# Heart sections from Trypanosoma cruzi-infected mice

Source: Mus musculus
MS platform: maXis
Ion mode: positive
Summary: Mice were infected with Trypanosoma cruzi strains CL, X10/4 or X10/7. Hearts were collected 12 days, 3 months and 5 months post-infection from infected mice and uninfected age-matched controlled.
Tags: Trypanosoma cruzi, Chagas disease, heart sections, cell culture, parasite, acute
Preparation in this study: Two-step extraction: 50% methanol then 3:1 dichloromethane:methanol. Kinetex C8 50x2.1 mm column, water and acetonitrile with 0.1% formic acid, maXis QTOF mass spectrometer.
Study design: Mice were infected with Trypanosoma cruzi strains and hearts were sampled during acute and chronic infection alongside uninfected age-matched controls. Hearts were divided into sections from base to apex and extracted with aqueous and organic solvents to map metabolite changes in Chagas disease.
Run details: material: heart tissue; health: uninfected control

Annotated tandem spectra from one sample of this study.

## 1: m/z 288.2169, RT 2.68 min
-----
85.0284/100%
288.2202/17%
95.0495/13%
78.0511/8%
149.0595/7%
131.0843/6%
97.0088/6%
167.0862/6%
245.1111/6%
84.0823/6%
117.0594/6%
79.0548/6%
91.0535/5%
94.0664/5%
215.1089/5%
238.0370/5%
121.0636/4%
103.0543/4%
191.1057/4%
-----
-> Ion formula C15H30NO4+; adduct and structure open. Class: Fatty Acyls. Confidence 0.97.
Fragment ions: m/z 288.2202 precursor; m/z 149.0595 C9H9O2+ (loss of C6H21NO2); m/z 121.0636 C8H9O+ (loss of C7H21NO3); m/z 95.0495 C6H7O+ (loss of C9H23NO3); m/z 94.0664 C6H8N+ (loss of C9H22O4); m/z 91.0535 C7H7+ (loss of C8H23NO4); m/z 85.0284 C4H5O2+; m/z 84.0823 C5H10N+; m/z 79.0548 C6H7+

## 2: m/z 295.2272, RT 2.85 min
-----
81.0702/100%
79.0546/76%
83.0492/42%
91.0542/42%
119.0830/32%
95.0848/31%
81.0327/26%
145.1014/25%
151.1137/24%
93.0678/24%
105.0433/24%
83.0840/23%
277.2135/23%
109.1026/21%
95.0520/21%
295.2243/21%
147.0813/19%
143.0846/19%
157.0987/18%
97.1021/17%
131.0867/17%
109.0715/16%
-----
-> Tentative composition C18H31O3+. Confidence 0.80.
Fragment ions: m/z 295.2243 precursor; m/z 151.1137 C10H15O+ (loss of C8H16O2); m/z 147.0813 C10H11O+ (loss of C8H20O2); m/z 145.1014 C11H13+ (loss of C7H18O3); m/z 143.0846 C11H11+ (loss of C7H20O3); m/z 131.0867 C10H11+ (loss of C8H20O3); m/z 109.1026 C8H13+ (loss of C10H18O3); m/z 97.1021 C7H13+ (loss of C11H18O3); m/z 95.0848 C7H11+; m/z 91.0542 C7H7+; m/z 83.0492 C5H7O+; m/z 81.0702 C6H9+; m/z 81.0327 C5H5O+; m/z 79.0546 C6H7+

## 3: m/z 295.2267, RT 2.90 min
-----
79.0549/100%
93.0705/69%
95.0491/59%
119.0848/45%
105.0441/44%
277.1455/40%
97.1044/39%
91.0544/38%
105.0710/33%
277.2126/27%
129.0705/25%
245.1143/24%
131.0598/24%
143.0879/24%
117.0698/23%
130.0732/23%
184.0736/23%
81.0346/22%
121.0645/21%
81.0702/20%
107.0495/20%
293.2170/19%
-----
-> Ion formula C18H31O3+; adduct and structure open. Confidence 0.92.
Fragment ions: m/z 129.0705 C10H9+ (loss of C8H22O3); m/z 121.0645 C8H9O+ (loss of C10H22O2); m/z 119.0848 C9H11+ (loss of C9H20O3); m/z 117.0698 C9H9+ (loss of C9H22O3); m/z 107.0495 C7H7O+ (loss of C11H24O2); m/z 105.0710 C8H9+ (loss of C10H22O3); m/z 95.0491 C6H7O+; m/z 93.0705 C7H9+; m/z 91.0544 C7H7+; m/z 81.0702 C6H9+; m/z 81.0346 C5H5O+; m/z 79.0549 C6H7+

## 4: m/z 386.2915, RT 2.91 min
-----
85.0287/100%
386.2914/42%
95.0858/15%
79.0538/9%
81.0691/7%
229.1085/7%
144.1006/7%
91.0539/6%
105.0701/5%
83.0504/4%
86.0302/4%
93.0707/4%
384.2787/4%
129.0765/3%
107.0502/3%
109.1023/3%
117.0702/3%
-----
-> Level 3: CAR 14:1;O | C21H39NO5 | [M+H]+. The places of the oxygens and of any double bond are not determined.
Fragment ions: m/z 386.2914 precursor; m/z 229.1085 C11H17O5+ (loss of C10H23N); m/z 105.0701 C8H9+; m/z 95.0858 C7H11+; m/z 91.0539 C7H7+; m/z 85.0287 C4H5O2+; m/z 83.0504 C5H7O+; m/z 81.0691 C6H9+; m/z 79.0538 C6H7+

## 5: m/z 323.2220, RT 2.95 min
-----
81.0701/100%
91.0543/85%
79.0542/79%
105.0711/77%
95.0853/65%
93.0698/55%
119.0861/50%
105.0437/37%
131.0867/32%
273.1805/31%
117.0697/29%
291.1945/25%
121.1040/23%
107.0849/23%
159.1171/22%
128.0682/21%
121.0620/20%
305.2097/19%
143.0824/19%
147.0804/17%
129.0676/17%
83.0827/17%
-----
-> Ion formula C19H31O4+; adduct and structure open. Confidence 1.00.
Fragment ions: m/z 305.2097 C19H29O3+ (loss of H2O); m/z 291.1945 C18H27O3+ (loss of CH4O); m/z 159.1171 C12H15+ (loss of C7H16O4); m/z 147.0804 C10H11O+ (loss of C9H20O3); m/z 131.0867 C10H11+ (loss of C9H20O4); m/z 119.0861 C9H11+; m/z 117.0697 C9H9+; m/z 107.0849 C8H11+; m/z 105.0711 C8H9+; m/z 95.0853 C7H11+; m/z 93.0698 C7H9+; m/z 91.0543 C7H7+; m/z 81.0701 C6H9+; m/z 79.0542 C6H7+

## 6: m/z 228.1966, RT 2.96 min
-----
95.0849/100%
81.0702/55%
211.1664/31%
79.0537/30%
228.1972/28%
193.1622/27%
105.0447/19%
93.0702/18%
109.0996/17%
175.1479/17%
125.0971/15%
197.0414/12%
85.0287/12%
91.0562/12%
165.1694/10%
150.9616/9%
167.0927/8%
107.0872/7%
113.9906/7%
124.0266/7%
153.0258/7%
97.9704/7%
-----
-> Ion formula C13H26NO2+; adduct and structure open. Confidence 0.96.
Fragment ions: m/z 228.1972 precursor; m/z 175.1479 C13H19+ (loss of 2 H2O + NH3); m/z 125.0971 C8H13O+ (loss of C5H13NO); m/z 107.0872 C8H11+ (loss of C5H15NO2); m/z 95.0849 C7H11+ (loss of C6H15NO2); m/z 93.0702 C7H9+ (loss of C6H17NO2); m/z 85.0287 C4H5O2+ (loss of C9H21N); m/z 81.0702 C6H9+ (loss of C7H17NO2); m/z 79.0537 C6H7+ (loss of C7H19NO2)

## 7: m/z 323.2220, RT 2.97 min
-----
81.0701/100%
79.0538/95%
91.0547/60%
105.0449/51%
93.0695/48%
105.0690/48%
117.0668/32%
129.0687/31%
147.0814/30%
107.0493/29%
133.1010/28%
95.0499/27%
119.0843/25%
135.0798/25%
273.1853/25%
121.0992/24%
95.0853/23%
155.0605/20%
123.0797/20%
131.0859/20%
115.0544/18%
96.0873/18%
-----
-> Ion formula C19H31O4+; adduct and structure open. Confidence 1.00.
Fragment ions: m/z 273.1853 C18H25O2+ (loss of CH6O2); m/z 147.0814 C10H11O+ (loss of C9H20O3); m/z 135.0798 C9H11O+ (loss of C10H20O3); m/z 133.1010 C10H13+ (loss of C9H18O4); m/z 131.0859 C10H11+ (loss of C9H20O4); m/z 129.0687 C10H9+ (loss of C9H22O4); m/z 123.0797 C8H11O+; m/z 119.0843 C9H11+; m/z 115.0544 C9H7+; m/z 107.0493 C7H7O+; m/z 105.0690 C8H9+; m/z 95.0853 C7H11+; m/z 95.0499 C6H7O+; m/z 93.0695 C7H9+; m/z 91.0547 C7H7+; m/z 81.0701 C6H9+; m/z 79.0538 C6H7+

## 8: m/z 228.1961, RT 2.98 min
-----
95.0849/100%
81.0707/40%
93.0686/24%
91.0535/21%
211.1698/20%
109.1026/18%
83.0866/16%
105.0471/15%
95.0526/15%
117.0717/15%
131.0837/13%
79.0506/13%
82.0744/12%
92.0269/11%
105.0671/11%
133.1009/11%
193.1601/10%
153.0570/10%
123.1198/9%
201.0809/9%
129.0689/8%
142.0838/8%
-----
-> Ion formula C13H26NO2+; adduct and structure open. Confidence 0.90.
Fragment ions: m/z 211.1698 C13H23O2+ (loss of NH3); m/z 193.1601 C13H21O+ (loss of H2O + NH3); m/z 133.1009 C10H13+ (loss of C3H13NO2); m/z 117.0717 C9H9+ (loss of C4H17NO2); m/z 109.1026 C8H13+ (loss of C5H13NO2); m/z 95.0849 C7H11+ (loss of C6H15NO2); m/z 93.0686 C7H9+ (loss of C6H17NO2); m/z 91.0535 C7H7+ (loss of C6H19NO2); m/z 83.0866 C6H11+ (loss of C7H15NO2); m/z 81.0707 C6H9+ (loss of C7H17NO2)

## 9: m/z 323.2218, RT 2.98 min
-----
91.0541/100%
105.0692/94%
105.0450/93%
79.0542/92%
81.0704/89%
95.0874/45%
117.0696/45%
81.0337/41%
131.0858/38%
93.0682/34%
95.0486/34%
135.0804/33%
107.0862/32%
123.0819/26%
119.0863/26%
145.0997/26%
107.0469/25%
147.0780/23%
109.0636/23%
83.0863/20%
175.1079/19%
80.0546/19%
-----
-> Ion formula C19H31O4+; adduct and structure open. Confidence 1.00.
Fragment ions: m/z 135.0804 C9H11O+ (loss of C10H20O3); m/z 131.0858 C10H11+ (loss of C9H20O4); m/z 123.0819 C8H11O+; m/z 119.0863 C9H11+; m/z 117.0696 C9H9+; m/z 109.0636 C7H9O+; m/z 107.0862 C8H11+; m/z 105.0692 C8H9+; m/z 95.0874 C7H11+; m/z 95.0486 C6H7O+; m/z 91.0541 C7H7+; m/z 83.0863 C6H11+; m/z 81.0704 C6H9+; m/z 81.0337 C5H5O+; m/z 79.0542 C6H7+

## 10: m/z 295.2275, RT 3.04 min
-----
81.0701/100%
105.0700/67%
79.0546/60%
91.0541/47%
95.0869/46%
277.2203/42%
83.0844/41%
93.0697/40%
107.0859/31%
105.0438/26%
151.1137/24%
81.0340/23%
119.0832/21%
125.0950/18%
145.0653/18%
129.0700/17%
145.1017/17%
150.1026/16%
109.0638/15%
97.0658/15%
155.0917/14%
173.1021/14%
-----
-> Ion formula C18H31O3+; adduct and structure open. Confidence 0.99.
Fragment ions: m/z 151.1137 C10H15O+ (loss of C8H16O2); m/z 145.1017 C11H13+ (loss of C7H18O3); m/z 145.0653 C10H9O+ (loss of C8H22O2); m/z 129.0700 C10H9+ (loss of C8H22O3); m/z 125.0950 C8H13O+ (loss of C10H18O2); m/z 109.0638 C7H9O+ (loss of C11H22O2); m/z 107.0859 C8H11+ (loss of C10H20O3); m/z 105.0700 C8H9+ (loss of C10H22O3); m/z 97.0658 C6H9O+ (loss of C12H22O2); m/z 95.0869 C7H11+; m/z 93.0697 C7H9+; m/z 91.0541 C7H7+; m/z 83.0844 C6H11+; m/z 81.0701 C6H9+; m/z 81.0340 C5H5O+; m/z 79.0546 C6H7+

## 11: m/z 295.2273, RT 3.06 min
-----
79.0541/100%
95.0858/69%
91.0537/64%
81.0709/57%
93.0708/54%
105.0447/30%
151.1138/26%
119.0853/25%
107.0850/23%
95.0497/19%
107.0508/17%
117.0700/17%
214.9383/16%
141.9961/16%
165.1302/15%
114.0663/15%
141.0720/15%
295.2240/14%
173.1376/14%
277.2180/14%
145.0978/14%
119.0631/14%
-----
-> Ion formula C18H31O3+; adduct and structure open. Confidence 1.00.
Fragment ions: m/z 277.2180 C18H29O2+ (loss of H2O); m/z 151.1138 C10H15O+ (loss of C8H16O2); m/z 141.0720 C11H9+ (loss of C7H22O3); m/z 119.0853 C9H11+ (loss of C9H20O3); m/z 117.0700 C9H9+ (loss of C9H22O3); m/z 107.0850 C8H11+ (loss of C10H20O3); m/z 107.0508 C7H7O+ (loss of C11H24O2); m/z 95.0858 C7H11+; m/z 95.0497 C6H7O+; m/z 93.0708 C7H9+; m/z 91.0537 C7H7+; m/z 81.0709 C6H9+; m/z 79.0541 C6H7+

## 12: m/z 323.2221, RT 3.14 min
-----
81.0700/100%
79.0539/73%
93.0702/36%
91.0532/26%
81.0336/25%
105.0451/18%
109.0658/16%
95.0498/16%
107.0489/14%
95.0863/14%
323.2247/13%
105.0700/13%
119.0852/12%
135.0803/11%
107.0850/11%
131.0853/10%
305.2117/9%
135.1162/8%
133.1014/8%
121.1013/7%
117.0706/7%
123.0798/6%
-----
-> Ion formula C19H31O4+; adduct and structure open. Confidence 1.00.
Fragment ions: m/z 323.2247 precursor; m/z 305.2117 C19H29O3+ (loss of H2O); m/z 135.1162 C10H15+ (loss of C9H16O4); m/z 135.0803 C9H11O+ (loss of C10H20O3); m/z 133.1014 C10H13+ (loss of C9H18O4); m/z 131.0853 C10H11+ (loss of C9H20O4); m/z 123.0798 C8H11O+; m/z 121.1013 C9H13+; m/z 119.0852 C9H11+; m/z 117.0706 C9H9+; m/z 109.0658 C7H9O+; m/z 107.0850 C8H11+; m/z 107.0489 C7H7O+; m/z 105.0700 C8H9+; m/z 95.0863 C7H11+; m/z 95.0498 C6H7O+; m/z 93.0702 C7H9+; m/z 91.0532 C7H7+; m/z 81.0700 C6H9+; m/z 81.0336 C5H5O+; m/z 79.0539 C6H7+

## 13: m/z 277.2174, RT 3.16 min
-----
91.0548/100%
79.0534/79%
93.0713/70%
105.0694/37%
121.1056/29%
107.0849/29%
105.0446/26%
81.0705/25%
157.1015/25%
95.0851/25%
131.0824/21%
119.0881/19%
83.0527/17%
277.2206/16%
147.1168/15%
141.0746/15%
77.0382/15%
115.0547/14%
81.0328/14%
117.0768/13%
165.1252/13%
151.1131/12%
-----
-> Ion formula C18H29O2+; adduct and structure open. Confidence 0.99.
Ranked candidates for C18H28O2 [M+H]+: 0.10 Bolandiol, CC12CCC3C4CCC(O)C=C4CCC3C1CCC2O; 0.09 19-Nor-5-androstenediol, CC12CCC3C4CCC(O)CC4=CCC3C1CCC2O; 0.04 CC12CCC3C4CCCC(=O)C4CCC3C1CCC2O; 0.03 CC12CCC3C4=C(CCC3C1CCC2O)CC(O)CC4; 0.74 other
Fragment ions: m/z 151.1131 C10H15O+ (loss of C8H14O); m/z 147.1168 C11H15+ (loss of C7H14O2); m/z 115.0547 C9H7+ (loss of C9H22O2); m/z 107.0849 C8H11+ (loss of C10H18O2); m/z 105.0694 C8H9+ (loss of C10H20O2); m/z 95.0851 C7H11+ (loss of C11H18O2); m/z 93.0713 C7H9+ (loss of C11H20O2); m/z 91.0548 C7H7+ (loss of C11H22O2); m/z 81.0705 C6H9+ (loss of C12H20O2); m/z 81.0328 C5H5O+ (loss of C13H24O); m/z 79.0534 C6H7+ (loss of C12H22O2); m/z 77.0382 C6H5+

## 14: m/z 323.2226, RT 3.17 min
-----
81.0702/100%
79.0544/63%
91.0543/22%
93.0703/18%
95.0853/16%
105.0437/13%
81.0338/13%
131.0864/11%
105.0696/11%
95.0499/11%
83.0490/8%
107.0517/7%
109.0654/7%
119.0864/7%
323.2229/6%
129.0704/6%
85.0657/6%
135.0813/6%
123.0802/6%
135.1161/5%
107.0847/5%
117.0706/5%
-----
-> Ion formula C19H31O4+; adduct and structure open. Confidence 1.00.
Fragment ions: m/z 323.2229 precursor; m/z 135.1161 C10H15+ (loss of C9H16O4); m/z 135.0813 C9H11O+ (loss of C10H20O3); m/z 131.0864 C10H11+ (loss of C9H20O4); m/z 129.0704 C10H9+ (loss of C9H22O4); m/z 123.0802 C8H11O+; m/z 119.0864 C9H11+; m/z 117.0706 C9H9+; m/z 109.0654 C7H9O+; m/z 107.0847 C8H11+; m/z 105.0696 C8H9+; m/z 95.0853 C7H11+; m/z 95.0499 C6H7O+; m/z 93.0703 C7H9+; m/z 91.0543 C7H7+; m/z 85.0657 C5H9O+; m/z 83.0490 C5H7O+; m/z 81.0702 C6H9+; m/z 81.0338 C5H5O+; m/z 79.0544 C6H7+

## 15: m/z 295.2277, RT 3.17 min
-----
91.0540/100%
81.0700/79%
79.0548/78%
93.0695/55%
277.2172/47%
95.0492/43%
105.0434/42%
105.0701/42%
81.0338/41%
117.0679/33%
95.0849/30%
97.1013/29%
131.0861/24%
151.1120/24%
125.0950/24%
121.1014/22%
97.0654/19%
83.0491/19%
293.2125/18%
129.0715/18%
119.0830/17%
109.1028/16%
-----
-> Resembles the [M+H]+ spectrum of 8-[3-oxo-2-[(E)-pent-2-enyl]cyclopenten-1-yl]octanoic acid (CCC=CCC1=C(CCCCCCCC(=O)O)CCC1=O, m/z 293.2111); the precursor differs by +H2. So [M+H]+ of C18H30O3. The link is tentative.
Fragment ions: m/z 277.2172 C18H29O2+ (loss of H2O); m/z 151.1120 C10H15O+ (loss of C8H16O2); m/z 131.0861 C10H11+ (loss of C8H20O3); m/z 129.0715 C10H9+ (loss of C8H22O3); m/z 125.0950 C8H13O+ (loss of C10H18O2); m/z 121.1014 C9H13+ (loss of C9H18O3); m/z 109.1028 C8H13+ (loss of C10H18O3); m/z 105.0701 C8H9+ (loss of C10H22O3); m/z 97.1013 C7H13+ (loss of C11H18O3); m/z 97.0654 C6H9O+ (loss of C12H22O2); m/z 95.0849 C7H11+; m/z 95.0492 C6H7O+; m/z 93.0695 C7H9+; m/z 91.0540 C7H7+; m/z 81.0700 C6H9+; m/z 79.0548 C6H7+

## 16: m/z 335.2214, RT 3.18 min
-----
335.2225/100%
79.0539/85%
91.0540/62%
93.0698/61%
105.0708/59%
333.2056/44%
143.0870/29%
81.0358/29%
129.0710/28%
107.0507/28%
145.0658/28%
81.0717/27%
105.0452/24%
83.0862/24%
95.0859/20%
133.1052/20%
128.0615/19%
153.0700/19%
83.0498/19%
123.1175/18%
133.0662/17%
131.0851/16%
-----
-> C20H31O4+; most likely C20H30O4 as [M+H]+. No structure assigned. Confidence 0.72.
Ranked candidates for C20H32O5 [M+H-H2O]+: 0.18 15-keto Prostaglandin E1, CCCCCC(=O)C=CC1C(O)CC(=O)C1CCCCCCC(=O)O; 0.82 other
Fragment ions: m/z 335.2225 precursor; m/z 153.0700 C12H9+ (loss of C8H22O4); m/z 145.0658 C10H9O+ (loss of C10H22O3); m/z 143.0870 C11H11+ (loss of C9H20O4); m/z 133.0662 C9H9O+; m/z 131.0851 C10H11+; m/z 129.0710 C10H9+; m/z 123.1175 C9H15+; m/z 107.0507 C7H7O+; m/z 105.0708 C8H9+; m/z 95.0859 C7H11+; m/z 93.0698 C7H9+; m/z 91.0540 C7H7+; m/z 83.0862 C6H11+; m/z 83.0498 C5H7O+; m/z 81.0717 C6H9+; m/z 79.0539 C6H7+

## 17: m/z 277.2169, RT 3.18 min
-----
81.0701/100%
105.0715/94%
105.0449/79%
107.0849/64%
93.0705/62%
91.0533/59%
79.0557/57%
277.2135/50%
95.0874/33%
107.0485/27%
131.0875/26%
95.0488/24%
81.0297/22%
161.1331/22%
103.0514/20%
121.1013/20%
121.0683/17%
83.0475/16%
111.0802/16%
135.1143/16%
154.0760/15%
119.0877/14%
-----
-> Ion formula C18H29O2+; adduct and structure open. Confidence 1.00.
Fragment ions: m/z 161.1331 C12H17+ (loss of C6H12O2); m/z 131.0875 C10H11+ (loss of C8H18O2); m/z 121.1013 C9H13+ (loss of C9H16O2); m/z 111.0802 C7H11O+ (loss of C11H18O); m/z 107.0849 C8H11+ (loss of C10H18O2); m/z 107.0485 C7H7O+ (loss of C11H22O); m/z 105.0715 C8H9+ (loss of C10H20O2); m/z 95.0874 C7H11+ (loss of C11H18O2); m/z 95.0488 C6H7O+ (loss of C12H22O); m/z 93.0705 C7H9+ (loss of C11H20O2); m/z 91.0533 C7H7+ (loss of C11H22O2); m/z 81.0701 C6H9+ (loss of C12H20O2); m/z 79.0557 C6H7+ (loss of C12H22O2)

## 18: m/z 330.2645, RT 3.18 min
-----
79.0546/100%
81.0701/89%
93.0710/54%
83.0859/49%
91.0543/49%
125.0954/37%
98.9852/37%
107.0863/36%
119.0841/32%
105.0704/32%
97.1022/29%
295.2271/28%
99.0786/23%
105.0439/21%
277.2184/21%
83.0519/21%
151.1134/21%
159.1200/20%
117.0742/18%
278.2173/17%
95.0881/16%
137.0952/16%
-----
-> Ion formula C18H36NO4+; adduct and structure open. Confidence 1.00.
Fragment ions: m/z 295.2271 C18H31O3+ (loss of H2O + NH3); m/z 277.2184 C18H29O2+ (loss of 2 H2O + NH3); m/z 151.1134 C10H15O+ (loss of C8H21NO3); m/z 137.0952 C9H13O+ (loss of C9H23NO3); m/z 125.0954 C8H13O+; m/z 107.0863 C8H11+; m/z 105.0704 C8H9+; m/z 97.1022 C7H13+; m/z 93.0710 C7H9+; m/z 91.0543 C7H7+; m/z 83.0859 C6H11+; m/z 81.0701 C6H9+; m/z 79.0546 C6H7+

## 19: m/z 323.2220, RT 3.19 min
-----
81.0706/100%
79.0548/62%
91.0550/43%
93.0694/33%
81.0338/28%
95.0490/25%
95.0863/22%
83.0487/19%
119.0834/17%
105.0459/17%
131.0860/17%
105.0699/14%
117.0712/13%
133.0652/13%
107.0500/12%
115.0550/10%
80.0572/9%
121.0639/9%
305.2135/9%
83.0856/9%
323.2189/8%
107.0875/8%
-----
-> Ion formula C19H31O4+; adduct and structure open. Confidence 1.00.
Fragment ions: m/z 323.2189 precursor; m/z 305.2135 C19H29O3+ (loss of H2O); m/z 133.0652 C9H9O+ (loss of C10H22O3); m/z 131.0860 C10H11+ (loss of C9H20O4); m/z 121.0639 C8H9O+; m/z 117.0712 C9H9+; m/z 115.0550 C9H7+; m/z 107.0875 C8H11+; m/z 107.0500 C7H7O+; m/z 105.0699 C8H9+; m/z 95.0863 C7H11+; m/z 95.0490 C6H7O+; m/z 93.0694 C7H9+; m/z 91.0550 C7H7+; m/z 83.0856 C6H11+; m/z 83.0487 C5H7O+; m/z 81.0706 C6H9+; m/z 81.0338 C5H5O+; m/z 79.0548 C6H7+

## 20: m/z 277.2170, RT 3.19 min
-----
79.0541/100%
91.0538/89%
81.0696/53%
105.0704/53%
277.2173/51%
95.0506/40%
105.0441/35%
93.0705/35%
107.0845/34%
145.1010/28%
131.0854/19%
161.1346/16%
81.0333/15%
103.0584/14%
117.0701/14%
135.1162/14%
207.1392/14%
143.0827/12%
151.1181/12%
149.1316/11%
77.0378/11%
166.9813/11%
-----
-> Ion formula C18H29O2+; adduct and structure open. Confidence 1.00.
Fragment ions: m/z 277.2173 precursor; m/z 207.1392 C13H19O2+ (loss of C5H10); m/z 161.1346 C12H17+ (loss of C6H12O2); m/z 149.1316 C11H17+ (loss of C7H12O2); m/z 145.1010 C11H13+ (loss of C7H16O2); m/z 135.1162 C10H15+ (loss of C8H14O2); m/z 131.0854 C10H11+ (loss of C8H18O2); m/z 117.0701 C9H9+ (loss of C9H20O2); m/z 107.0845 C8H11+ (loss of C10H18O2); m/z 105.0704 C8H9+ (loss of C10H20O2); m/z 95.0506 C6H7O+ (loss of C12H22O); m/z 93.0705 C7H9+ (loss of C11H20O2); m/z 91.0538 C7H7+ (loss of C11H22O2); m/z 81.0696 C6H9+ (loss of C12H20O2); m/z 81.0333 C5H5O+ (loss of C13H24O); m/z 79.0541 C6H7+ (loss of C12H22O2); m/z 77.0378 C6H5+
